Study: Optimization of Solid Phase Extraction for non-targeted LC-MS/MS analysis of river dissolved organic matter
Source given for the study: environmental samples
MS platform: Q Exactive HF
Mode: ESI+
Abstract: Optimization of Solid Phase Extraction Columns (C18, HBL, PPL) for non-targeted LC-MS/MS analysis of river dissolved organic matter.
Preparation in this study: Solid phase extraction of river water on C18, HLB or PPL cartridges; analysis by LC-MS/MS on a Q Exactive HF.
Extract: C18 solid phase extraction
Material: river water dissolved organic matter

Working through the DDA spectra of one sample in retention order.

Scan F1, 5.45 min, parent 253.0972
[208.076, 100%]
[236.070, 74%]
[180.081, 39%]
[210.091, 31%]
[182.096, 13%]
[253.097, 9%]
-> C15H13N2O2+; most likely C15H12N2O2 as [M+H]+. No structure assigned. Class: Benzazepines.
Fragment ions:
  180.081: C13H10N+ loss of C2H3NO2
  182.096: C13H12N+ loss of C2HNO2
  208.076: C14H10NO+ loss of CH3NO
  210.091: C14H12NO+ loss of HNCO
  236.070: C15H10NO2+ loss of NH3
  253.097: C15H13N2O2+ precursor

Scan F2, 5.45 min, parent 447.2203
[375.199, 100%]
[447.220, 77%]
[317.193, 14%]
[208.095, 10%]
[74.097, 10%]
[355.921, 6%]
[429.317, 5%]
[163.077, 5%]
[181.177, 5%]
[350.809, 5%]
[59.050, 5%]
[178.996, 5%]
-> C19H36NaO10+; most likely C19H36O10 as [M+Na]+. No structure assigned. Class: Carboxylic acids and derivatives.
Ranked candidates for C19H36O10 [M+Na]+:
  28% C=COCCOCCOCCOCCOCCOCCOCCOCCC(=O)O
  72% not listed
Fragment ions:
  59.050: C3H7O+
  317.193: C14H30NaO6+
  375.199: C16H32NaO8+ loss of C3H4O2
  447.220: C19H36NaO10+ precursor

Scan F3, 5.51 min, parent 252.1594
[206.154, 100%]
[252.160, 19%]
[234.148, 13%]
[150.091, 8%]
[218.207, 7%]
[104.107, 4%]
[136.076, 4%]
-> C14H22NO3+; most likely C14H21NO3 as [M+H]+. No structure assigned.
Ranked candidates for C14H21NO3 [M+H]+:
  15% 2-(4-methoxyanilino)heptanoic acid, CCCCCC(Nc1ccc(OC)cc1)C(=O)O
  3% 2-(4-methoxyanilino)-3-methylhexanoic acid, CCCC(C)C(Nc1ccc(OC)cc1)C(=O)O
  82% not listed
Fragment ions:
  150.091: C9H12NO+
  206.154: C13H20NO+ loss of CH2O2
  234.148: C14H20NO2+ loss of H2O
  252.160: C14H22NO3+ precursor

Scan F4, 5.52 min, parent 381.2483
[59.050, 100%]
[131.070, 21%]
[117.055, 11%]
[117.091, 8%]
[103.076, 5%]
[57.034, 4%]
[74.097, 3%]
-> C18H37O8+; most likely C18H36O8 as [M+H]+. No structure assigned. Class: Organooxygen compounds.
Ranked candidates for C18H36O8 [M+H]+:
  18% CC(O)COC(C)COC(C)COC(C)COC(C)COC(C)C(=O)O (in silico)
  5% CC(O)COC(C)COC(C)COC(C)C(=O)OC(C)COC(C)CO
  3% CC(O)COC(C)COC(C)COC(C)COC(C)COCCC(=O)O
  74% not listed
Fragment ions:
  57.034: C3H5O+
  59.050: C3H7O+
  103.076: C5H11O2+
  117.055: C5H9O3+
  117.091: C6H13O2+
  131.070: C6H11O3+

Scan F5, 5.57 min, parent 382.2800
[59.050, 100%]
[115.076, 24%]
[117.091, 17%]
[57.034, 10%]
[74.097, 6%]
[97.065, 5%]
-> C18H40NO7+; most likely C18H36O7 as [M+NH4]+. No structure assigned. Class: Organooxygen compounds.
Fragment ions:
  57.034: C3H5O+
  59.050: C3H7O+
  97.065: C6H9O+
  115.076: C6H11O2+
  117.091: C6H13O2+

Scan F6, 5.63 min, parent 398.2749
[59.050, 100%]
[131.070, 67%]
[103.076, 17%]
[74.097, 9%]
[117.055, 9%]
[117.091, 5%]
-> C18H40NO8+; most likely C18H36O8 as [M+NH4]+. No structure assigned. Class: Organooxygen compounds.
Ranked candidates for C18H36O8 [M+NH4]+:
  20% CC(O)COC(C)COC(C)COC(C)COC(C)COC(C)C(=O)O (in silico)
  3% CC(O)COC(C)COC(C)COC(C)C(=O)OC(C)COC(C)CO
  77% not listed
Fragment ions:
  59.050: C3H7O+
  103.076: C5H11O2+
  117.055: C5H9O3+
  117.091: C6H13O2+
  131.070: C6H11O3+

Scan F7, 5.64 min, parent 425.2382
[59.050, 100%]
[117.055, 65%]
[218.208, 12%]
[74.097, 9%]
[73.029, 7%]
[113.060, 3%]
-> Composition C19H37O10+; not identified further. This ion alone may not settle the call.
Fragment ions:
  59.050: C3H7O+
  73.029: C3H5O2+
  117.055: C5H9O3+

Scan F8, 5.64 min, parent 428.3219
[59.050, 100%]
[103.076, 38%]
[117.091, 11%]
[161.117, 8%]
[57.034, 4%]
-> C20H46NO8+; most likely C20H42O8 as [M+NH4]+. No structure assigned. Class: Organooxygen compounds.
Ranked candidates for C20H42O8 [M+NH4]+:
  13% CC(O)COC(C)COC(C)COC(C)COC(C)COC(C)COCCO (in silico)
  4% CC(CO)OCC(C)OCC(C)OCC(C)OCC(C)OCC(C)OCCO (in silico)
  83% not listed
Fragment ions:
  57.034: C3H5O+
  59.050: C3H7O+
  103.076: C5H11O2+
  117.091: C6H13O2+
  161.117: C8H17O3+

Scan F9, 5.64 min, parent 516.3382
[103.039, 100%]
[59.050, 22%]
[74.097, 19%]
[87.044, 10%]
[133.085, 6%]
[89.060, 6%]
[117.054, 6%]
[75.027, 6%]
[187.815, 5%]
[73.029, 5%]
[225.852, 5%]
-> C23H50NO11+; most likely C23H46O11 as [M+NH4]+. No structure assigned. Class: Carboxylic acids and derivatives.
Ranked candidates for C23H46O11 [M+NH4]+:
  48% COCCOCCOCCOCCOCCOCCOCCOCCOCC(=O)OC(C)(C)C
  3% CCC(C)COCCOCCOCCOCCOCCOCCOCCOCCOCC(=O)O
  3% CCCCCOCCOCCOCCOCCOCCOCCOCCOCCOCC(=O)O
  46% not listed
Fragment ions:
  59.050: C3H7O+
  73.029: C3H5O2+
  87.044: C4H7O2+
  89.060: C4H9O2+
  103.039: C4H7O3+
  117.054: C5H9O3+
  133.085: C6H13O3+

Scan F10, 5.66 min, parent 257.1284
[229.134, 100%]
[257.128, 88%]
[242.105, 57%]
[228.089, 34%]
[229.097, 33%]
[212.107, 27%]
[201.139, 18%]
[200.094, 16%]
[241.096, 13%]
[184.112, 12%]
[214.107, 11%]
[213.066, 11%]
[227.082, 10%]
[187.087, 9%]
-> Composition C15H17N2O2+; not identified further.
Fragment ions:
  184.112: C13H14N+ loss of C2H3NO2
  187.087: C11H11N2O+ loss of C4H6O
  200.094: C12H12N2O+•
  201.139: C13H17N2+ loss of C2O2
  212.107: C14H14NO+ loss of CH3NO
  213.066: C12H9N2O2+ loss of C3H8
  227.082: C13H11N2O2+ loss of C2H6
  228.089: C13H12N2O2+•
  229.097: C13H13N2O2+ loss of C2H4
  229.134: C14H17N2O+ loss of CO
  242.105: C14H14N2O2+•
  257.128: C15H17N2O2+ precursor

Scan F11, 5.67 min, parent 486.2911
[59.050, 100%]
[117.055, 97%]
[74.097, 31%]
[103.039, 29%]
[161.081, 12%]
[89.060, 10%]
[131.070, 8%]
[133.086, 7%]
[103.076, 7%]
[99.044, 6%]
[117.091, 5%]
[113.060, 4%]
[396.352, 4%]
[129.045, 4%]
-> Composition C21H44NO11+; not identified further. Class: Carboxylic acids and derivatives.
Fragment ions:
  59.050: C3H7O+
  89.060: C4H9O2+
  99.044: C5H7O2+
  103.039: C4H7O3+
  103.076: C5H11O2+
  113.060: C6H9O2+
  117.055: C5H9O3+
  117.091: C6H13O2+
  131.070: C6H11O3+
  133.086: C6H13O3+
  161.081: C7H13O4+

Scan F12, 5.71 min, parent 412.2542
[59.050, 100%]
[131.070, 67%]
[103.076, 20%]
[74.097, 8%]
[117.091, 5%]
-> C18H38NO9+; most likely C18H34O9 as [M+NH4]+. No structure assigned.
Fragment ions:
  59.050: C3H7O+
  103.076: C5H11O2+
  117.091: C6H13O2+
  131.070: C6H11O3+

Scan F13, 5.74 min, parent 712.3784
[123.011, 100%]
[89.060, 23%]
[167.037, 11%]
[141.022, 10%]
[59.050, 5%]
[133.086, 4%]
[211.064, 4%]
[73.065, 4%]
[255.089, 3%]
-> Ion C40H48F2N7O3+; neutral C40H47F2N7O3, RDBE 20; structure open.
Fragment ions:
  59.050: C3H7O+
  73.065: C4H9O+
  211.064: C5H9F2N4O3+

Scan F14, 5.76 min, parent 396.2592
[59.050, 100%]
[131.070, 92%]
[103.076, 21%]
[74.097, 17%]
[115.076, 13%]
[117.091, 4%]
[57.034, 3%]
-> C18H38NO8+; most likely C18H34O8 as [M+NH4]+. No structure assigned.
Fragment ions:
  59.050: C3H7O+
  103.076: C5H11O2+
  115.076: C6H11O2+
  117.091: C6H13O2+
  131.070: C6H11O3+

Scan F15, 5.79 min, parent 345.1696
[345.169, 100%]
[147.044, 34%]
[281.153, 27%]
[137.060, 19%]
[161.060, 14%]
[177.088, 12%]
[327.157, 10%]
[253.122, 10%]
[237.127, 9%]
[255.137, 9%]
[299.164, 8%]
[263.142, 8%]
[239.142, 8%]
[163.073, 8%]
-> Composition C20H25O5+; not identified further.
Fragment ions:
  137.060: C8H9O2+
  147.044: C9H7O2+
  161.060: C10H9O2+
  237.127: C17H17O+
  239.142: C17H19O+
  253.122: C17H17O2+ loss of C3H8O3
  255.137: C17H19O2+ loss of C3H6O3
  281.153: C19H21O2+ loss of CH2O2 + H2O
  299.164: C19H23O3+ loss of CH2O2
  345.169: C20H25O5+ precursor

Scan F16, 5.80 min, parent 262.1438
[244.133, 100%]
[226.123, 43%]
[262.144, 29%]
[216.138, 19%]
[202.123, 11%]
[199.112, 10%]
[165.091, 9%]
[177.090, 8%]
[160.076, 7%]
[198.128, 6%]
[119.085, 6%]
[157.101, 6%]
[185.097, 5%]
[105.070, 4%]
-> C15H20NO3+; most likely C15H19NO3 as [M+H]+. No structure assigned.
Fragment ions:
  105.070: C8H9+
  119.085: C9H11+
  157.101: C12H13+
  160.076: C10H10NO+
  165.091: C10H13O2+ loss of C5H7NO
  177.090: C11H13O2+ loss of C4H7NO
  185.097: C13H13O+ loss of C2H7NO2
  198.128: C14H16N+ loss of CH2O2 + H2O
  199.112: C14H15O+ loss of CH5NO2
  202.123: C13H16NO+ loss of C2H4O2
  216.138: C14H18NO+ loss of CH2O2
  226.123: C15H16NO+ loss of 2 H2O
  244.133: C15H18NO2+ loss of H2O
  262.144: C15H20NO3+ precursor

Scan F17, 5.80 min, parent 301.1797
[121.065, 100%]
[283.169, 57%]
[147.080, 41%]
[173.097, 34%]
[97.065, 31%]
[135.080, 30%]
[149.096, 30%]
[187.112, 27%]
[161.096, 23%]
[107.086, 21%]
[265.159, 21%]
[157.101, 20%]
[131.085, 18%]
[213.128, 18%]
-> C19H25O3+; most likely C19H24O3 as [M+H]+. No structure assigned.
Ranked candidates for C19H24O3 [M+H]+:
  6% Testolactone, CC12CCC3C(CCC4=CC(=O)C=CC43C)C1CCC(=O)O2
  4% CC12CCC3C(CCC4=CC(=O)C=CC43C)C1CC(=O)OC2
  3% CC12C=CC(=O)CC1=CC(O)C1C2CCC2(C)C(=O)CCC12
  3% CC12C=CC(=O)C=C1CCC1C2C(O)CC2(C)C(=O)CCC12
  84% not listed
Fragment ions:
  97.065: C6H9O+
  107.086: C8H11+
  121.065: C8H9O+
  131.085: C10H11+
  135.080: C9H11O+
  147.080: C10H11O+
  149.096: C10H13O+
  157.101: C12H13+
  161.096: C11H13O+
  173.097: C12H13O+
  187.112: C13H15O+
  213.128: C15H17O+ loss of C4H8O2
  265.159: C19H21O+ loss of 2 H2O
  283.169: C19H23O2+ loss of H2O

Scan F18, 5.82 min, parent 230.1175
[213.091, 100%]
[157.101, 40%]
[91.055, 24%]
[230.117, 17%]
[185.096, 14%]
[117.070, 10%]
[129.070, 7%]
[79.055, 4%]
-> Composition C14H16NO2+; not identified further.
Fragment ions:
  79.055: C6H7+
  91.055: C7H7+
  117.070: C9H9+
  129.070: C10H9+
  157.101: C12H13+ loss of C2H3NO2
  185.096: C13H13O+ loss of CH3NO
  213.091: C14H13O2+ loss of NH3
  230.117: C14H16NO2+ precursor

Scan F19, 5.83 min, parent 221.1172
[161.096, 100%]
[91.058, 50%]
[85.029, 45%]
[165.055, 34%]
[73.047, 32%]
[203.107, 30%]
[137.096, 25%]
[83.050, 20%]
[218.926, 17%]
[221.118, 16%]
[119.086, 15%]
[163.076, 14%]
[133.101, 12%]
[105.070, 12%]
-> Composition C13H17O3+; not identified further.
Ranked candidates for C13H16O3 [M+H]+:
  18% CC(=O)C=CC12OC1(C)C=CC(=O)C2(C)C
  82% not listed
Fragment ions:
  83.050: C5H7O+
  85.029: C4H5O2+
  105.070: C8H9+
  119.086: C9H11+
  133.101: C10H13+ loss of C3H4O3
  137.096: C9H13O+ loss of C4H4O2
  161.096: C11H13O+ loss of C2H4O2
  163.076: C10H11O2+ loss of C3H6O
  165.055: C9H9O3+ loss of C4H8
  203.107: C13H15O2+ loss of H2O
  221.118: C13H17O3+ precursor

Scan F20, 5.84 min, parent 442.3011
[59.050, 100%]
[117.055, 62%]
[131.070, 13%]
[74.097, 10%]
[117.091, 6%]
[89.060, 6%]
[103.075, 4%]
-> C20H44NO9+; most likely C20H40O9 as [M+NH4]+. No structure assigned.
Fragment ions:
  59.050: C3H7O+
  89.060: C4H9O2+
  103.075: C5H11O2+
  117.055: C5H9O3+
  117.091: C6H13O2+
  131.070: C6H11O3+

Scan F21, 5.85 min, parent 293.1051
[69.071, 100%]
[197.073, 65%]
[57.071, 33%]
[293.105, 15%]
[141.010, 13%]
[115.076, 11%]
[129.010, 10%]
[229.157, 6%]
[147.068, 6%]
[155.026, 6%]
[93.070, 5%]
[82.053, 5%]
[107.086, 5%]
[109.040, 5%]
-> C15H17ClN2O2, seen as [M+H]+; assigned to Climbazole, CC(C)(C)C(=O)C(Oc1ccc(Cl)cc1)n1ccnc1. Class: Phenol ethers.
Ranked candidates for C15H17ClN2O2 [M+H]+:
  96% Climbazole, CC(C)(C)C(=O)C(Oc1ccc(Cl)cc1)n1ccnc1
  4% not listed
Fragment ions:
  57.071: C4H9+ (*C(C)(C)C)
  69.071: C5H9+
  93.070: C7H9+
  107.086: C8H11+
  109.040: C5H5N2O+
  115.076: C6H11O2+
  129.010: C6H6ClO+ (*Oc1ccc(Cl)cc1)
  141.010: C7H6ClO+
  147.068: C6H12ClN2+
  155.026: C8H8ClO+
  197.073: C11H14ClO+ loss of C4H4N2O
  293.105: C15H18ClN2O2+ precursor

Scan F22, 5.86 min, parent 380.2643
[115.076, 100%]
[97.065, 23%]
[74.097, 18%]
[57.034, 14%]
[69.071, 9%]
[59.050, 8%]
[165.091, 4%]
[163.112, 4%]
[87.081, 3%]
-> C18H38NO7+; most likely C18H34O7 as [M+NH4]+. No structure assigned. Class: Organooxygen compounds.
Fragment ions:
  57.034: C3H5O+
  59.050: C3H7O+
  69.071: C5H9+
  97.065: C6H9O+
  115.076: C6H11O2+

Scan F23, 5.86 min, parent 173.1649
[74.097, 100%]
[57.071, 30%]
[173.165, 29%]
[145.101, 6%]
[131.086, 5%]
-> C9H21N2O+; most likely C9H20N2O as [M+H]+. No structure assigned. Class: Organic carbonic acids and derivatives.
Ranked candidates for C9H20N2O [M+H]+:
  27% N,N'-Dibutylurea, CCCCNC(=O)NCCCC
  73% not listed
Fragment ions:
  57.071: C4H9+
  74.097: C4H12N+ loss of C5H9NO
  173.165: C9H21N2O+ precursor

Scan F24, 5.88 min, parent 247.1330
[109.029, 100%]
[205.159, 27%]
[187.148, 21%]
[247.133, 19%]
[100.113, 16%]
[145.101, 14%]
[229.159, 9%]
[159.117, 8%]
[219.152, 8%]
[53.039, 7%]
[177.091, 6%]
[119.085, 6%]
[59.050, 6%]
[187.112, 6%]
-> Composition C15H19O3+; not identified further.
Fragment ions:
  53.039: C4H5+
  59.050: C3H7O+
  109.029: C6H5O2+
  119.085: C9H11+
  145.101: C11H13+
  159.117: C12H15+ loss of C3H4O3
  177.091: C11H13O2+ loss of C4H6O
  187.112: C13H15O+ loss of C2H4O2
  247.133: C15H19O3+ precursor

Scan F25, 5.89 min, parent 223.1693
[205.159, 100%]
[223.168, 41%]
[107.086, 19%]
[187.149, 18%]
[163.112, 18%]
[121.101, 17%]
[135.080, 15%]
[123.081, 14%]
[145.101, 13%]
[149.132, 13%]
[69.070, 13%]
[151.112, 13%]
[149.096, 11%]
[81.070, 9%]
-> Composition C14H23O2+; not identified further. Possibly formed in the source.
Fragment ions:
  69.070: C5H9+
  81.070: C6H9+
  107.086: C8H11+
  121.101: C9H13+
  123.081: C8H11O+
  135.080: C9H11O+ loss of C5H12O
  145.101: C11H13+ loss of C3H10O2
  149.096: C10H13O+ loss of C4H10O
  149.132: C11H17+ loss of C3H6O2
  151.112: C10H15O+ loss of C4H8O
  163.112: C11H15O+ loss of C3H8O
  187.149: C14H19+ loss of 2 H2O
  205.159: C14H21O+ loss of H2O
  223.168: C14H23O2+ precursor

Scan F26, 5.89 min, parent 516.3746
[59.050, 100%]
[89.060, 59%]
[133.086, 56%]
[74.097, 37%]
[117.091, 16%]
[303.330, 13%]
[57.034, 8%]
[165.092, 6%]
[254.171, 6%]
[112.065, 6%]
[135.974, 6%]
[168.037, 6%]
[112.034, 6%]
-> Composition C24H54NO10+; not identified further. Class: Organooxygen compounds.
Fragment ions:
  57.034: C3H5O+
  59.050: C3H7O+
  89.060: C4H9O2+
  117.091: C6H13O2+
  133.086: C6H13O3+
  165.092: C10H13O2+

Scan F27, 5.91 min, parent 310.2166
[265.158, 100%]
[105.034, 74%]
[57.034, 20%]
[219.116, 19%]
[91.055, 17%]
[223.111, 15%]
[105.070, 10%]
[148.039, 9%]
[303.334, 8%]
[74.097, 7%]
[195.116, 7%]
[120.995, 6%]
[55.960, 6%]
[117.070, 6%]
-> Composition C21H28NO+; not identified further. Class: Benzene and substituted derivatives.
Fragment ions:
  57.034: C3H5O+
  74.097: C4H12N+
  91.055: C7H7+
  105.034: C7H5O+
  105.070: C8H9+
  117.070: C9H9+
  223.111: C16H15O+ loss of C5H13N
  265.158: C19H21O+ loss of C2H7N

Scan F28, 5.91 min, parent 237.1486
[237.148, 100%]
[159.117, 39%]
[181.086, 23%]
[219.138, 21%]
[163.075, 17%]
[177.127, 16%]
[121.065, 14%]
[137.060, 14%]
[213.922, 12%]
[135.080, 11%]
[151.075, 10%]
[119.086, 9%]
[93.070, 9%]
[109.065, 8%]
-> Composition C14H21O3+; not identified further.
Fragment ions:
  93.070: C7H9+
  109.065: C7H9O+
  119.086: C9H11+
  121.065: C8H9O+
  135.080: C9H11O+
  137.060: C8H9O2+
  151.075: C9H11O2+ loss of C5H10O
  159.117: C12H15+ loss of C2H6O3
  163.075: C10H11O2+ loss of C4H10O
  177.127: C12H17O+ loss of C2H4O2
  181.086: C10H13O3+ loss of C4H8
  219.138: C14H19O2+ loss of H2O
  237.148: C14H21O3+ precursor

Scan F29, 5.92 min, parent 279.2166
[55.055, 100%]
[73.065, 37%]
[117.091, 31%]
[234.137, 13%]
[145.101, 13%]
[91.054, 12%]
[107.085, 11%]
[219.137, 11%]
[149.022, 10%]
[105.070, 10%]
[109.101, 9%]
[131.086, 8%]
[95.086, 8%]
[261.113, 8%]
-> Composition C14H31O5+; not identified further.
Fragment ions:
  55.055: C4H7+
  73.065: C4H9O+
  91.054: C7H7+
  95.086: C7H11+
  105.070: C8H9+
  107.085: C8H11+
  109.101: C8H13+
  117.091: C6H13O2+
  131.086: C10H11+
  145.101: C11H13+

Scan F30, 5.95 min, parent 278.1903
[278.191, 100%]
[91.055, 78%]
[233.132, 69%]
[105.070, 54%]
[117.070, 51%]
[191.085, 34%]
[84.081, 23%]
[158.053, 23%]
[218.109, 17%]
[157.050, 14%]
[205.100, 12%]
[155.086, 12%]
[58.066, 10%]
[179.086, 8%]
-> Composition C20H24N+; not identified further. Class: Dibenzocycloheptenes.
Fragment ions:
  58.066: C3H8N+
  84.081: C5H10N+
  91.055: C7H7+
  105.070: C8H9+
  117.070: C9H9+
  155.086: C12H11+
  179.086: C14H11+ loss of C6H13N
  191.085: C15H11+ loss of C5H13N
  218.109: C17H14+•
  233.132: C18H17+ loss of C2H7N
  278.191: C20H24N+ precursor
